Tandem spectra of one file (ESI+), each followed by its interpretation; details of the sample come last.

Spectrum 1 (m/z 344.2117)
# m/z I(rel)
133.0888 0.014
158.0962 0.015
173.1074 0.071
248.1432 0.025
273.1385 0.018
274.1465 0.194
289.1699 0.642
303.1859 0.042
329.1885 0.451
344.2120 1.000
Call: Composition C23H26N3+; not identified further. Estimated probability 0.97. Observed at 2.6 min.
Assigned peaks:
  m/z 173.1074 C11H13N2+
  m/z 274.1465 C19H18N2+•
  m/z 289.1699 C20H21N2+
  m/z 303.1859 C21H23N2+
  m/z 329.1885 C22H23N3+•
  m/z 344.2120 precursor

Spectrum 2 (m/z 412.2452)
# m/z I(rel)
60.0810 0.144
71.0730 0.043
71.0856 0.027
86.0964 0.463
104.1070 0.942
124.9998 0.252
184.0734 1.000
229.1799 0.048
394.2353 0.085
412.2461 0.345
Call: LPC 10:0, C18H38NO7P, [M+H]+; lysophosphatidylcholine by its class-specific fragments. Observed at 2.6 min.
Assigned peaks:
  m/z 60.0810 C3H10N+
  m/z 86.0964 C5H12N+
  m/z 104.1070 C5H14NO+
  m/z 124.9998 C2H6O4P+
  m/z 184.0734 C5H15NO4P+
  m/z 229.1799 C13H25O3+
  m/z 394.2353 C18H37NO6P+
  m/z 412.2461 precursor

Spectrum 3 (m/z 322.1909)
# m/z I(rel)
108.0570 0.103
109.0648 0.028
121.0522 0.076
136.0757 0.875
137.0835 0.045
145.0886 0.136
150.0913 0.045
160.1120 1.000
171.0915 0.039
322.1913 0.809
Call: Composition C20H24N3O+; not identified further. Estimated probability 1.00. Observed at 2.6 min.
Assigned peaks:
  m/z 108.0570 C7H8O+•
  m/z 136.0757 C8H10NO+
  m/z 145.0886 C10H11N+•
  m/z 150.0913 C9H12NO+
  m/z 160.1120 C11H14N+
  m/z 322.1913 precursor

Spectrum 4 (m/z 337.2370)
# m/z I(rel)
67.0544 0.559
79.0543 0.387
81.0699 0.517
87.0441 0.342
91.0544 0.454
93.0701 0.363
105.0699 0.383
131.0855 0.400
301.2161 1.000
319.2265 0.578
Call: Composition C20H33O4+; not identified further. Estimated probability 1.00. Observed at 2.6 min.
Assigned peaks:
  m/z 67.0544 C5H7+
  m/z 79.0543 C6H7+
  m/z 81.0699 C6H9+
  m/z 87.0441 C4H7O2+
  m/z 91.0544 C7H7+
  m/z 93.0701 C7H9+
  m/z 105.0699 C8H9+
  m/z 131.0855 C10H11+
  m/z 301.2161 C20H29O2+
  m/z 319.2265 C20H31O3+
Structure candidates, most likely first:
  dinoprost, CCCCCC(O)C=CC1C(O)CC(O)C1CC=CCCCC(=O)O as [M+H-H2O]+ 0.30
  PGB1, CCCCCC(O)C=CC1=C(CCCCCCC(=O)O)C(=O)CC1 as [M+H]+ 0.26
  Prostaglandin F2-alpha 1,11-lactone, CCCCCC(O)C=CC1C2CC(O)C1CC=CCCCC(=O)O2 as [M+H]+ 0.04
  other 0.40

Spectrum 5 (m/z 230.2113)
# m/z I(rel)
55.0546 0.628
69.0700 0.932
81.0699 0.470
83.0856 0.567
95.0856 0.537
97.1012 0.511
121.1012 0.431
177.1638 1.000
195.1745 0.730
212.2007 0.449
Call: Composition C13H28NO2+; not identified further. Likely class: Fatty Acyls. Estimated probability 0.99. Observed at 2.6 min.
Assigned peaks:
  m/z 55.0546 C4H7+
  m/z 69.0700 C5H9+
  m/z 81.0699 C6H9+
  m/z 83.0856 C6H11+
  m/z 95.0856 C7H11+
  m/z 97.1012 C7H13+
  m/z 121.1012 C9H13+
  m/z 177.1638 C13H21+
  m/z 195.1745 C13H23O+
  m/z 212.2007 C13H26NO+

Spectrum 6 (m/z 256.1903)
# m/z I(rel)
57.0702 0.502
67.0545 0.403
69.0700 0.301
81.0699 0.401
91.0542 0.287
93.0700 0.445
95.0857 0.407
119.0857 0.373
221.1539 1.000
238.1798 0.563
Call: Composition C14H26NO3+; not identified further. Estimated probability 1.00. Observed at 2.6 min.
Assigned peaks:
  m/z 57.0702 C4H9+
  m/z 67.0545 C5H7+
  m/z 69.0700 C5H9+
  m/z 81.0699 C6H9+
  m/z 91.0542 C7H7+
  m/z 93.0700 C7H9+
  m/z 95.0857 C7H11+
  m/z 119.0857 C9H11+
  m/z 221.1539 C14H21O2+
  m/z 238.1798 C14H24NO2+

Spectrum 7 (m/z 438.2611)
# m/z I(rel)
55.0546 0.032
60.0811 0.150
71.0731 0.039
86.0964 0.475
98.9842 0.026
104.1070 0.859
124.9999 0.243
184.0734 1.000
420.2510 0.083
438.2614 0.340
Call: Lipid: LPC 12:1 (C20H40NO7P, [M+H]+). Observed at 2.6 min.
Assigned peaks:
  m/z 60.0811 C3H10N+
  m/z 86.0964 C5H12N+
  m/z 104.1070 C5H14NO+
  m/z 124.9999 C2H6O4P+
  m/z 184.0734 C5H15NO4P+
  m/z 420.2510 C20H39NO6P+
  m/z 438.2614 precursor

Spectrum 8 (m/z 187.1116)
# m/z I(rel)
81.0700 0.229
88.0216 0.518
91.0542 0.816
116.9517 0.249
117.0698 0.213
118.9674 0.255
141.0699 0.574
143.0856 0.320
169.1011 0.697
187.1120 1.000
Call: Composition C13H15O+; not identified further. Estimated probability 0.95. Observed at 2.7 min.
Assigned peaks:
  m/z 81.0700 C6H9+
  m/z 91.0542 C7H7+
  m/z 117.0698 C9H9+
  m/z 141.0699 C11H9+
  m/z 143.0856 C11H11+
  m/z 169.1011 C13H13+
  m/z 187.1120 precursor

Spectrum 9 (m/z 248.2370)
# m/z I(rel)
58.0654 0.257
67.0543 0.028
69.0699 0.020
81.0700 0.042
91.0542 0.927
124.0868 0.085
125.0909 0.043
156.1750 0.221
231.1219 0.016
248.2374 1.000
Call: Composition C17H30N+; not identified further. Estimated probability 1.00. Observed at 2.7 min.
Assigned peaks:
  m/z 58.0654 C3H8N+
  m/z 81.0700 C6H9+
  m/z 91.0542 C7H7+
  m/z 156.1750 C10H22N+
  m/z 248.2374 precursor

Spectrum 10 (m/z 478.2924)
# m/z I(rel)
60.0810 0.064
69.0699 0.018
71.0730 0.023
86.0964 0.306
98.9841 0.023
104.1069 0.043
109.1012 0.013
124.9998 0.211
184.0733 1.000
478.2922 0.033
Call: Lipid: LPC 15:2 (C23H44NO7P, [M+H]+). Observed at 2.7 min.
Assigned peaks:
  m/z 60.0810 C3H10N+
  m/z 86.0964 C5H12N+
  m/z 104.1069 C5H14NO+
  m/z 124.9998 C2H6O4P+
  m/z 184.0733 C5H15NO4P+
  m/z 478.2922 precursor

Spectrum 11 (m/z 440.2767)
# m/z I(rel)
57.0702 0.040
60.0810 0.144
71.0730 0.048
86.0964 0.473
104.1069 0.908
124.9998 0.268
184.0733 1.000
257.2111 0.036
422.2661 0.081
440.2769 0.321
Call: Level 3: LPC 12:0 | C20H42NO7P | [M+H]+. Observed at 2.7 min.
Assigned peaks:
  m/z 60.0810 C3H10N+
  m/z 86.0964 C5H12N+
  m/z 104.1069 C5H14NO+
  m/z 124.9998 C2H6O4P+
  m/z 184.0733 C5H15NO4P+
  m/z 422.2661 C20H41NO6P+
  m/z 440.2769 precursor

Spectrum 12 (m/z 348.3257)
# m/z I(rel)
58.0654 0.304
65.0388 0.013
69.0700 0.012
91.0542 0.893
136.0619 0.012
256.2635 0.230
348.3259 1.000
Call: Composition C23H42NO+; not identified further. Estimated probability 1.00. Observed at 2.7 min.
Assigned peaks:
  m/z 58.0654 C3H8N+
  m/z 91.0542 C7H7+
  m/z 256.2635 C16H34NO+
  m/z 348.3259 precursor

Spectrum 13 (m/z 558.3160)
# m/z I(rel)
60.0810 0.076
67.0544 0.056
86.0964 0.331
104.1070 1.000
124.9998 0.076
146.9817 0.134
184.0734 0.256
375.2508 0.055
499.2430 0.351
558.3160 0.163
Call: Likely formula C26H50NO8P ([M+Na]+, ion C26H50NNaO8P+). Estimated probability 0.95. Observed at 2.7 min.
Assigned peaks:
  m/z 60.0810 C3H10N+
  m/z 67.0544 C5H7+
  m/z 86.0964 C5H12N+
  m/z 104.1070 C5H14NO+
  m/z 146.9817 C2H5NaO4P+
  m/z 375.2508 C21H36NaO4+
  m/z 499.2430 C23H41NaO8P+
  m/z 558.3160 precursor

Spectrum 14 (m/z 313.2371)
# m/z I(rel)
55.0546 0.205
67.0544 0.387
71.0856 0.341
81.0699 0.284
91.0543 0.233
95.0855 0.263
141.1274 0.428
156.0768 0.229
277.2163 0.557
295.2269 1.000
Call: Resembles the [M+H-H2O]+ spectrum of FA 18:1;O2 (m/z 297.2424); the precursor differs by +O. That gives C18H33O4+. The scaffold is a hypothesis. Observed at 2.7 min.
Assigned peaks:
  m/z 55.0546 C4H7+
  m/z 67.0544 C5H7+
  m/z 71.0856 C5H11+
  m/z 81.0699 C6H9+
  m/z 91.0543 C7H7+
  m/z 95.0855 C7H11+
  m/z 277.2163 C18H29O2+
  m/z 295.2269 C18H31O3+

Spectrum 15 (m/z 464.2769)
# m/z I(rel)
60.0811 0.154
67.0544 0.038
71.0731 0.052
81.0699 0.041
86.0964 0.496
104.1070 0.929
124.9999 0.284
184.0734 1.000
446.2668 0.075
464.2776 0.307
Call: lysophosphatidylcholine; LPC 14:2; C22H42NO7P; [M+H]+. Observed at 2.7 min.
Assigned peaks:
  m/z 60.0811 C3H10N+
  m/z 81.0699 C6H9+
  m/z 86.0964 C5H12N+
  m/z 104.1070 C5H14NO+
  m/z 124.9999 C2H6O4P+
  m/z 184.0734 C5H15NO4P+
  m/z 446.2668 C22H41NO6P+
  m/z 464.2776 precursor

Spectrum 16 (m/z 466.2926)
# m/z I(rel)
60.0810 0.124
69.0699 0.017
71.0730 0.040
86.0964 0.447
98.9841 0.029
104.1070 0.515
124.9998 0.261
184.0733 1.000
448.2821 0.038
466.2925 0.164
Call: Fragments are those of a lysophosphatidylcholine. Mass fits LPC 14:1, C22H44NO7P, as [M+H]+. Observed at 2.7 min.
Assigned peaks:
  m/z 60.0810 C3H10N+
  m/z 86.0964 C5H12N+
  m/z 104.1070 C5H14NO+
  m/z 124.9998 C2H6O4P+
  m/z 184.0733 C5H15NO4P+
  m/z 466.2925 precursor

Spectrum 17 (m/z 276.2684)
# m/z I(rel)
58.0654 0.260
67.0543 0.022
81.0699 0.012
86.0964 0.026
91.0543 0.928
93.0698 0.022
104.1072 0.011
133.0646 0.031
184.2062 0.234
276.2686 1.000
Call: Composition C19H34N+; not identified further. Likely class: Benzene and substituted derivatives. Estimated probability 1.00. Observed at 2.8 min.
Assigned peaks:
  m/z 58.0654 C3H8N+
  m/z 91.0543 C7H7+
  m/z 184.2062 C12H26N+
  m/z 276.2686 precursor

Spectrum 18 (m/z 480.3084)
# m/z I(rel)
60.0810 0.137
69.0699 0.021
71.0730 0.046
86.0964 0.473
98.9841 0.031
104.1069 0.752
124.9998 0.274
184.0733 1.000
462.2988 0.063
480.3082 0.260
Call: Fragments are those of a lysophosphatidylcholine. Mass fits LPC 15:1, C23H46NO7P, as [M+H]+. Observed at 2.8 min.
Assigned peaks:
  m/z 60.0810 C3H10N+
  m/z 86.0964 C5H12N+
  m/z 104.1069 C5H14NO+
  m/z 124.9998 C2H6O4P+
  m/z 184.0733 C5H15NO4P+
  m/z 462.2988 C23H45NO6P+
  m/z 480.3082 precursor

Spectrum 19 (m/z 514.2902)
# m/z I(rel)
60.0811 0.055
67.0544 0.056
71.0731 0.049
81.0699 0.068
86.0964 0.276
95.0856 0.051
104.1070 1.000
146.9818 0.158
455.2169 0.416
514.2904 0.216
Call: Lipid LPC 16:2 (C24H46NO7P, [M+Na]+); chains and positions are not fixed. Estimated probability 0.96. Observed at 2.8 min.
Assigned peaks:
  m/z 60.0811 C3H10N+
  m/z 67.0544 C5H7+
  m/z 81.0699 C6H9+
  m/z 86.0964 C5H12N+
  m/z 95.0856 C7H11+
  m/z 104.1070 C5H14NO+
  m/z 146.9818 C2H5NaO4P+
  m/z 455.2169 C21H37NaO7P+
  m/z 514.2904 precursor

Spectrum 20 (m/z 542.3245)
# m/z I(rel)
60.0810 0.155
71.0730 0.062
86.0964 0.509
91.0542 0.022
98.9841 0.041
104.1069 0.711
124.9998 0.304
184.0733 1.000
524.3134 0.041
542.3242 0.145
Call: Lipid: LPC 20:5 (C28H48NO7P, [M+H]+). Observed at 2.8 min.
Assigned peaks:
  m/z 60.0810 C3H10N+
  m/z 86.0964 C5H12N+
  m/z 98.9841 H4O4P+
  m/z 104.1069 C5H14NO+
  m/z 124.9998 C2H6O4P+
  m/z 184.0733 C5H15NO4P+
  m/z 524.3134 C28H47NO6P+
  m/z 542.3242 precursor

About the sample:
Species: Mus musculus
Instrument: Q Exactive
Preparation in this study: Aqueous and organic tissue extracts mixed; Q Exactive, positive mode, data-dependent MS2.
Material: oesophagus tissue
Extract: aqueous and organic extracts mixed
Method: Q Exactive, positive mode, ddMS2
Study: Mice GIMap Oesophagus Positive
